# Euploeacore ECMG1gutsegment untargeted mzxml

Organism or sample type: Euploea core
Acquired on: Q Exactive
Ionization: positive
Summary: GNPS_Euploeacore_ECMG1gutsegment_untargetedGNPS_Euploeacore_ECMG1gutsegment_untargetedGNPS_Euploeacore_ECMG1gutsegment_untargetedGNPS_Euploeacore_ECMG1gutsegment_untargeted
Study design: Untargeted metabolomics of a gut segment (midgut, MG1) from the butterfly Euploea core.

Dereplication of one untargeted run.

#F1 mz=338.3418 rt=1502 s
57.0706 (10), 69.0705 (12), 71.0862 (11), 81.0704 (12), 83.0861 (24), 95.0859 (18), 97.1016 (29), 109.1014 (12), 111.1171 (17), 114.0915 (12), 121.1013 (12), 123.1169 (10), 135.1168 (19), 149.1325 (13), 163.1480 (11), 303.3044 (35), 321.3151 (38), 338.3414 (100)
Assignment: Ion C22H44NO+, likely [M+H]+ of C22H43NO; structure open. Class: Fatty Acyls.
Peak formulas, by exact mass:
  m/z 338.3414 C22H44NO+ (precursor)
  m/z 321.3151 C22H41O+ (loss of NH3)
  m/z 303.3044 C22H39+ (loss of H2O + NH3)
  m/z 163.1480 C12H19+
  m/z 149.1325 C11H17+
  m/z 135.1168 C10H15+
  m/z 123.1169 C9H15+
  m/z 121.1013 C9H13+
  m/z 114.0915 C6H12NO+
  m/z 111.1171 C8H15+
  m/z 109.1014 C8H13+
  m/z 97.1016 C7H13+
  m/z 95.0859 C7H11+
  m/z 83.0861 C6H11+
  m/z 81.0704 C6H9+
  m/z 71.0862 C5H11+
  m/z 69.0705 C5H9+
  m/z 57.0706 C4H9+

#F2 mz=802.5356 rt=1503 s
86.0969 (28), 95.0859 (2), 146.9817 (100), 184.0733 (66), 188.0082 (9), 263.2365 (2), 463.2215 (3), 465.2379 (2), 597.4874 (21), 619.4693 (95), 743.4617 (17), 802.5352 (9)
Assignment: Ion C44H78NNaO8P+, likely [M+Na]+ of C44H78NO8P; structure open. Class: Glycerophospholipids.
Peak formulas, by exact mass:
  m/z 802.5352 C44H78NNaO8P+ (precursor)
  m/z 743.4617 C41H69NaO8P+ (loss of C3H9N)
  m/z 188.0082 C4H8NNaO4P+
  m/z 146.9817 C2H5NaO4P+
  m/z 86.0969 C5H12N+

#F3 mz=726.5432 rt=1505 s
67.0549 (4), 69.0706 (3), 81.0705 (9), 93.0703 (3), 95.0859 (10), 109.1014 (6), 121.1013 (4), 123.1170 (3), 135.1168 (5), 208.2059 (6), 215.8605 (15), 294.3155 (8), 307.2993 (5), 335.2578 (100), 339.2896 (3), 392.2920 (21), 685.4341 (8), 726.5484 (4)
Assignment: Ion formula C41H77NO7P+; adduct and structure open. Class: Glycerophospholipids.
Peak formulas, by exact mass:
  m/z 726.5484 C41H77NO7P+ (precursor)
  m/z 392.2920 C20H43NO4P+
  m/z 335.2578 C21H35O3+
  m/z 307.2993 C21H39O+
  m/z 294.3155 C20H40N+
  m/z 208.2059 C14H26N+
  m/z 135.1168 C10H15+
  m/z 121.1013 C9H13+
  m/z 109.1014 C8H13+
  m/z 95.0859 C7H11+
  m/z 81.0705 C6H9+
  m/z 67.0549 C5H7+

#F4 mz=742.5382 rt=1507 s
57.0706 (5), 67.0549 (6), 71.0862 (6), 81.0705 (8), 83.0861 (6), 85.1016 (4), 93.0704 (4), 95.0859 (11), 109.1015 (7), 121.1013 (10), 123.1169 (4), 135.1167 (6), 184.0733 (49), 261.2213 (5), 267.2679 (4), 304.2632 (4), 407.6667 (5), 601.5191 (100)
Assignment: Ion formula C41H77NO8P+; adduct and structure open. Class: Glycerophospholipids.
Peak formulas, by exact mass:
  m/z 601.5191 C39H69O4+
  m/z 304.2632 C20H34NO+
  m/z 267.2679 C18H35O+
  m/z 261.2213 C18H29O+
  m/z 184.0733 C5H15NO4P+
  m/z 135.1167 C10H15+
  m/z 123.1169 C9H15+
  m/z 121.1013 C9H13+
  m/z 109.1015 C8H13+
  m/z 95.0859 C7H11+
  m/z 85.1016 C6H13+
  m/z 83.0861 C6H11+
  m/z 81.0705 C6H9+
  m/z 71.0862 C5H11+
  m/z 67.0549 C5H7+
  m/z 57.0706 C4H9+

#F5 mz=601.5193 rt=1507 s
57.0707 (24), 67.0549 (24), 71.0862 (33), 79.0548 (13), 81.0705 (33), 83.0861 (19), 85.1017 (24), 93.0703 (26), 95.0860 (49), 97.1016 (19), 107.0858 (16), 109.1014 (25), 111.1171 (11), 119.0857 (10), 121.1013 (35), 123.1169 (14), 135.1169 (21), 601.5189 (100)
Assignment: Ion formula C39H69O4+; adduct and structure open.
Peak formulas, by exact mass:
  m/z 601.5189 C39H69O4+ (precursor)
  m/z 135.1169 C10H15+
  m/z 123.1169 C9H15+
  m/z 121.1013 C9H13+
  m/z 119.0857 C9H11+
  m/z 111.1171 C8H15+
  m/z 109.1014 C8H13+
  m/z 107.0858 C8H11+
  m/z 97.1016 C7H13+
  m/z 95.0860 C7H11+
  m/z 93.0703 C7H9+
  m/z 85.1017 C6H13+
  m/z 83.0861 C6H11+
  m/z 81.0705 C6H9+
  m/z 79.0548 C6H7+
  m/z 71.0862 C5H11+
  m/z 67.0549 C5H7+
  m/z 57.0707 C4H9+

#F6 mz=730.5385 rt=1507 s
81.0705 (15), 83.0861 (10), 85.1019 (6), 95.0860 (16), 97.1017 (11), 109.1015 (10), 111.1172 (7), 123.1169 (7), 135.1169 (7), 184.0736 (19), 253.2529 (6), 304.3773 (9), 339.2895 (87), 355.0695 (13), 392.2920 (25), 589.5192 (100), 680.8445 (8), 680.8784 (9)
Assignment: Ion formula C40H77NO8P+; adduct and structure open. Class: Glycerophospholipids.
Peak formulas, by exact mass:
  m/z 589.5192 C38H69O4+
  m/z 392.2920 C20H43NO4P+
  m/z 339.2895 C21H39O3+
  m/z 253.2529 C17H33O+
  m/z 184.0736 C5H15NO4P+
  m/z 135.1169 C10H15+
  m/z 123.1169 C9H15+
  m/z 111.1172 C8H15+
  m/z 109.1015 C8H13+
  m/z 97.1017 C7H13+
  m/z 95.0860 C7H11+
  m/z 85.1019 C6H13+
  m/z 83.0861 C6H11+
  m/z 81.0705 C6H9+

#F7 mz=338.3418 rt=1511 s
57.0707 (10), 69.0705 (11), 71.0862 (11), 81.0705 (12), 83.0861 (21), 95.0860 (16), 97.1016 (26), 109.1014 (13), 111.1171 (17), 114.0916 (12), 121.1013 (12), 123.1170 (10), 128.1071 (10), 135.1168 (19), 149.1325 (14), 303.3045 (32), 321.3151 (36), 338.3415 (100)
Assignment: Ion C22H44NO+, likely [M+H]+ of C22H43NO; structure open. Class: Fatty Acyls.
Peak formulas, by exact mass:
  m/z 338.3415 C22H44NO+ (precursor)
  m/z 321.3151 C22H41O+ (loss of NH3)
  m/z 303.3045 C22H39+ (loss of H2O + NH3)
  m/z 149.1325 C11H17+
  m/z 135.1168 C10H15+
  m/z 128.1071 C7H14NO+
  m/z 123.1170 C9H15+
  m/z 121.1013 C9H13+
  m/z 114.0916 C6H12NO+
  m/z 111.1171 C8H15+
  m/z 109.1014 C8H13+
  m/z 97.1016 C7H13+
  m/z 95.0860 C7H11+
  m/z 83.0861 C6H11+
  m/z 81.0705 C6H9+
  m/z 71.0862 C5H11+
  m/z 69.0705 C5H9+
  m/z 57.0707 C4H9+

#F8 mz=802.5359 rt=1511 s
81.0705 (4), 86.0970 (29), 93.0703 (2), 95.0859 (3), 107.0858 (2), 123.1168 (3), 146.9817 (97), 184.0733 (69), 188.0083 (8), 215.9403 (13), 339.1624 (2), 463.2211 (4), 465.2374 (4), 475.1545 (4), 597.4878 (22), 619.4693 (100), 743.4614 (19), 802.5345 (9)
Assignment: Ion C44H78NNaO8P+, likely [M+Na]+ of C44H78NO8P; structure open.
Peak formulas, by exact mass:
  m/z 802.5345 C44H78NNaO8P+ (precursor)
  m/z 743.4614 C41H69NaO8P+ (loss of C3H9N)
  m/z 188.0083 C4H8NNaO4P+
  m/z 146.9817 C2H5NaO4P+
  m/z 86.0970 C5H12N+

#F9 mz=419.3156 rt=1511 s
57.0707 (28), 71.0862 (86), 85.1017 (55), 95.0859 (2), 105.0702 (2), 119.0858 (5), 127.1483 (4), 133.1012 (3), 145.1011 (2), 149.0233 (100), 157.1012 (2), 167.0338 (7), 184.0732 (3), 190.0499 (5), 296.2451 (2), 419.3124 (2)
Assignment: Ion formula C26H43O4+; adduct and structure open.
Peak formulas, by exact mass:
  m/z 419.3124 C26H43O4+ (precursor)
  m/z 167.0338 C8H7O4+
  m/z 149.0233 C8H5O3+
  m/z 127.1483 C9H19+
  m/z 119.0858 C9H11+
  m/z 85.1017 C6H13+
  m/z 71.0862 C5H11+
  m/z 57.0707 C4H9+

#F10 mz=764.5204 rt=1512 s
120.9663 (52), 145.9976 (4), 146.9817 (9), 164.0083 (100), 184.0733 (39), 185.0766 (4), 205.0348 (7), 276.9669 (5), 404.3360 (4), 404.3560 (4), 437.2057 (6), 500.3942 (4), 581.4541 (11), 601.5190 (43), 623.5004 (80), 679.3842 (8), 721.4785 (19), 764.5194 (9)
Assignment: Ion formula C41H76NNaO8P+; adduct and structure open. Class: Glycerophospholipids.
Peak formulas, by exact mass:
  m/z 764.5194 C41H76NNaO8P+ (precursor)
  m/z 721.4785 C39H71NaO8P+ (loss of C2H5N)
  m/z 623.5004 C39H68NaO4+
  m/z 437.2057 C21H35NaO6P+
  m/z 404.3360 C22H46NO5+
  m/z 164.0083 C2H8NNaO4P+
  m/z 146.9817 C2H5NaO4P+
  m/z 145.9976 C2H6NNaO3P+

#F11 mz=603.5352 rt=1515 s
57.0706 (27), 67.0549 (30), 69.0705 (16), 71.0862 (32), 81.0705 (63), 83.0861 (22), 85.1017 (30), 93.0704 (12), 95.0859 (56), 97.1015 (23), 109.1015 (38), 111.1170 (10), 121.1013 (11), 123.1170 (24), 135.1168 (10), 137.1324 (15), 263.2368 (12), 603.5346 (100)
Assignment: Ion formula C39H71O4+; adduct and structure open. Class: Glycerolipids.
Peak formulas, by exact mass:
  m/z 603.5346 C39H71O4+ (precursor)
  m/z 263.2368 C18H31O+
  m/z 137.1324 C10H17+
  m/z 135.1168 C10H15+
  m/z 123.1170 C9H15+
  m/z 121.1013 C9H13+
  m/z 111.1170 C8H15+
  m/z 109.1015 C8H13+
  m/z 97.1015 C7H13+
  m/z 95.0859 C7H11+
  m/z 93.0704 C7H9+
  m/z 85.1017 C6H13+
  m/z 83.0861 C6H11+
  m/z 81.0705 C6H9+
  m/z 71.0862 C5H11+
  m/z 69.0705 C5H9+
  m/z 67.0549 C5H7+
  m/z 57.0706 C4H9+

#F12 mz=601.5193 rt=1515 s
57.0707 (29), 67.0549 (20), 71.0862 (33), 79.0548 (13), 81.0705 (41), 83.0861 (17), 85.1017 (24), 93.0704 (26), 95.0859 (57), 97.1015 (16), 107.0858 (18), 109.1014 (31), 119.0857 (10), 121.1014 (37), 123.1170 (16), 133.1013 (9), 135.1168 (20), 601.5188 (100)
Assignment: Ion formula C39H69O4+; adduct and structure open. Class: Glycerolipids.
Peak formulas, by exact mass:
  m/z 601.5188 C39H69O4+ (precursor)
  m/z 135.1168 C10H15+
  m/z 133.1013 C10H13+
  m/z 123.1170 C9H15+
  m/z 121.1014 C9H13+
  m/z 119.0857 C9H11+
  m/z 109.1014 C8H13+
  m/z 107.0858 C8H11+
  m/z 97.1015 C7H13+
  m/z 95.0859 C7H11+
  m/z 93.0704 C7H9+
  m/z 85.1017 C6H13+
  m/z 83.0861 C6H11+
  m/z 81.0705 C6H9+
  m/z 79.0548 C6H7+
  m/z 71.0862 C5H11+
  m/z 67.0549 C5H7+
  m/z 57.0707 C4H9+

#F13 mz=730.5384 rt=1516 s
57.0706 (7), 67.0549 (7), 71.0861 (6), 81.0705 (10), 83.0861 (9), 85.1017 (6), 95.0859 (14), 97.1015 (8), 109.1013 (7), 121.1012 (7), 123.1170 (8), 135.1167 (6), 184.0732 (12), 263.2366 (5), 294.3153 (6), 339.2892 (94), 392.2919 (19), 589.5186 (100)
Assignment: Ion formula C40H77NO8P+; adduct and structure open.
Peak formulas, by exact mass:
  m/z 589.5186 C38H69O4+
  m/z 392.2919 C20H43NO4P+
  m/z 339.2892 C21H39O3+
  m/z 294.3153 C20H40N+
  m/z 263.2366 C18H31O+
  m/z 184.0732 C5H15NO4P+
  m/z 135.1167 C10H15+
  m/z 123.1170 C9H15+
  m/z 121.1012 C9H13+
  m/z 109.1013 C8H13+
  m/z 97.1015 C7H13+
  m/z 95.0859 C7H11+
  m/z 85.1017 C6H13+
  m/z 83.0861 C6H11+
  m/z 81.0705 C6H9+
  m/z 71.0861 C5H11+
  m/z 67.0549 C5H7+
  m/z 57.0706 C4H9+

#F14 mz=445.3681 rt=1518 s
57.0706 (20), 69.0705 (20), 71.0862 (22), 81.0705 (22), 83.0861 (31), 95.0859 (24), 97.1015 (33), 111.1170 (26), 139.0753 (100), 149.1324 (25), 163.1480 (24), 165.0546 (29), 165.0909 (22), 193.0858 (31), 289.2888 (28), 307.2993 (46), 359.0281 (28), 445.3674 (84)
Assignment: Ion formula C29H49O3+; adduct and structure open.
Peak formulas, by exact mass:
  m/z 445.3674 C29H49O3+ (precursor)
  m/z 307.2993 C21H39O+
  m/z 289.2888 C21H37+
  m/z 193.0858 C11H13O3+
  m/z 165.0909 C10H13O2+
  m/z 165.0546 C9H9O3+
  m/z 163.1480 C12H19+
  m/z 149.1324 C11H17+
  m/z 139.0753 C8H11O2+
  m/z 111.1170 C8H15+
  m/z 97.1015 C7H13+
  m/z 95.0859 C7H11+
  m/z 83.0861 C6H11+
  m/z 81.0705 C6H9+
  m/z 71.0862 C5H11+
  m/z 69.0705 C5H9+
  m/z 57.0706 C4H9+

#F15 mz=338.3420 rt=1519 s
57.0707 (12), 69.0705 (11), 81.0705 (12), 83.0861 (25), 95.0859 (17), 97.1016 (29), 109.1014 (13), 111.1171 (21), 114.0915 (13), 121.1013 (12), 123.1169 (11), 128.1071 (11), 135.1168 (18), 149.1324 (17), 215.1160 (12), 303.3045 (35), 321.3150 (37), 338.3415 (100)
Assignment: Ion C22H44NO+, likely [M+H]+ of C22H43NO; structure open. Class: Fatty Acyls.
Peak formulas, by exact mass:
  m/z 338.3415 C22H44NO+ (precursor)
  m/z 321.3150 C22H41O+ (loss of NH3)
  m/z 303.3045 C22H39+ (loss of H2O + NH3)
  m/z 149.1324 C11H17+
  m/z 135.1168 C10H15+
  m/z 128.1071 C7H14NO+
  m/z 123.1169 C9H15+
  m/z 121.1013 C9H13+
  m/z 114.0915 C6H12NO+
  m/z 111.1171 C8H15+
  m/z 109.1014 C8H13+
  m/z 97.1016 C7H13+
  m/z 95.0859 C7H11+
  m/z 83.0861 C6H11+
  m/z 81.0705 C6H9+
  m/z 69.0705 C5H9+
  m/z 57.0707 C4H9+

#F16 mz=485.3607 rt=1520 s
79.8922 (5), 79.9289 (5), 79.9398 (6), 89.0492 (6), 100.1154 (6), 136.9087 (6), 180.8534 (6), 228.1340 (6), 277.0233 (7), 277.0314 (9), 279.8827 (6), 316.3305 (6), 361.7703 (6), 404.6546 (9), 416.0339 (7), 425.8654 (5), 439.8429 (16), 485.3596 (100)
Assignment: Unknown.

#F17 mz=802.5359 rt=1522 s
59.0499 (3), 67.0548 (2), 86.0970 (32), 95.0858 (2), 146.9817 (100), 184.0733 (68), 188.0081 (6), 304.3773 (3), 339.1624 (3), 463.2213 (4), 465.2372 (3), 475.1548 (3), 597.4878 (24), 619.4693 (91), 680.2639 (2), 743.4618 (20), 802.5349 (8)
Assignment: Ion C44H78NNaO8P+, likely [M+Na]+ of C44H78NO8P; structure open. Class: Glycerophospholipids.
Peak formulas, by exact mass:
  m/z 802.5349 C44H78NNaO8P+ (precursor)
  m/z 743.4618 C41H69NaO8P+ (loss of C3H9N)
  m/z 188.0081 C4H8NNaO4P+
  m/z 146.9817 C2H5NaO4P+
  m/z 86.0970 C5H12N+

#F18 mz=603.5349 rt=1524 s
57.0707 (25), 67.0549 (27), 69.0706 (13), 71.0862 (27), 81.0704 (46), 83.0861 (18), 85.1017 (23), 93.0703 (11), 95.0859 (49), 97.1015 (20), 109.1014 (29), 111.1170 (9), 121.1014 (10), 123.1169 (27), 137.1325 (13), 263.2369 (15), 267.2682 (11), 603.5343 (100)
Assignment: Ion formula C39H71O4+; adduct and structure open. Class: Glycerolipids.
Peak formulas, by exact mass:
  m/z 603.5343 C39H71O4+ (precursor)
  m/z 267.2682 C18H35O+
  m/z 263.2369 C18H31O+
  m/z 137.1325 C10H17+
  m/z 123.1169 C9H15+
  m/z 121.1014 C9H13+
  m/z 111.1170 C8H15+
  m/z 109.1014 C8H13+
  m/z 97.1015 C7H13+
  m/z 95.0859 C7H11+
  m/z 93.0703 C7H9+
  m/z 85.1017 C6H13+
  m/z 83.0861 C6H11+
  m/z 81.0704 C6H9+
  m/z 71.0862 C5H11+
  m/z 69.0706 C5H9+
  m/z 67.0549 C5H7+
  m/z 57.0707 C4H9+

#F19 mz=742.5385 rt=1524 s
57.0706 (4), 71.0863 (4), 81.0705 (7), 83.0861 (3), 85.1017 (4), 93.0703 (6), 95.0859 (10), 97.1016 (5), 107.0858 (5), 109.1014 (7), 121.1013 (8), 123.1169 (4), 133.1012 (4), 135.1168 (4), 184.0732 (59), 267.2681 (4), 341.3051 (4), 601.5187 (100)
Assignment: Ion formula C41H77NO8P+; adduct and structure open. Class: Glycerophospholipids.
Peak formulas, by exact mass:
  m/z 601.5187 C39H69O4+
  m/z 184.0732 C5H15NO4P+
  m/z 123.1169 C9H15+
  m/z 121.1013 C9H13+
  m/z 109.1014 C8H13+
  m/z 107.0858 C8H11+
  m/z 97.1016 C7H13+
  m/z 95.0859 C7H11+
  m/z 93.0703 C7H9+
  m/z 81.0705 C6H9+
  m/z 71.0863 C5H11+
  m/z 57.0706 C4H9+

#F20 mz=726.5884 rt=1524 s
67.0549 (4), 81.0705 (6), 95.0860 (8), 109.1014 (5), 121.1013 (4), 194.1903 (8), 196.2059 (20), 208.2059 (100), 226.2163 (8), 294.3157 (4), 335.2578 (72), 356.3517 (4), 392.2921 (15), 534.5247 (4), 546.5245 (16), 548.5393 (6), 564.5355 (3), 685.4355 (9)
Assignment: Ion C42H80NO8+, likely [M+H]+ of C42H79NO8; structure open. Class: Sphingolipids.
Peak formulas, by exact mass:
  m/z 548.5393 C36H70NO2+
  m/z 546.5245 C36H68NO2+
  m/z 534.5247 C35H68NO2+
  m/z 392.2921 C24H40O4+•
  m/z 335.2578 C21H35O3+
  m/z 294.3157 C20H40N+
  m/z 226.2163 C14H28NO+
  m/z 208.2059 C14H26N+
  m/z 196.2059 C13H26N+
  m/z 194.1903 C13H24N+
  m/z 121.1013 C9H13+
  m/z 109.1014 C8H13+
  m/z 95.0860 C7H11+
  m/z 81.0705 C6H9+
